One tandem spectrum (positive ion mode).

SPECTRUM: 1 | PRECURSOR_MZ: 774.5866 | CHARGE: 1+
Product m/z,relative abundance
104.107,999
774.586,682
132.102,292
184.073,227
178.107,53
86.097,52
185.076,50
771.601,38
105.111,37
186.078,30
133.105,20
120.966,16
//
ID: Likely formula C46H79NO8 ([M+H]+, ion C46H80NO8+). Class: Glycerolipids. Observed at 21.2 min.

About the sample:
Sample origin: Orbicella faveolata
Acquired on: impact II
Preparation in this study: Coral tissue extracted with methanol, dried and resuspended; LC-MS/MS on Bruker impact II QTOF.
Health: healthy (SCTLD absent)
Setting: ECA
Time: Winter
Material: coral tissue extract
Project: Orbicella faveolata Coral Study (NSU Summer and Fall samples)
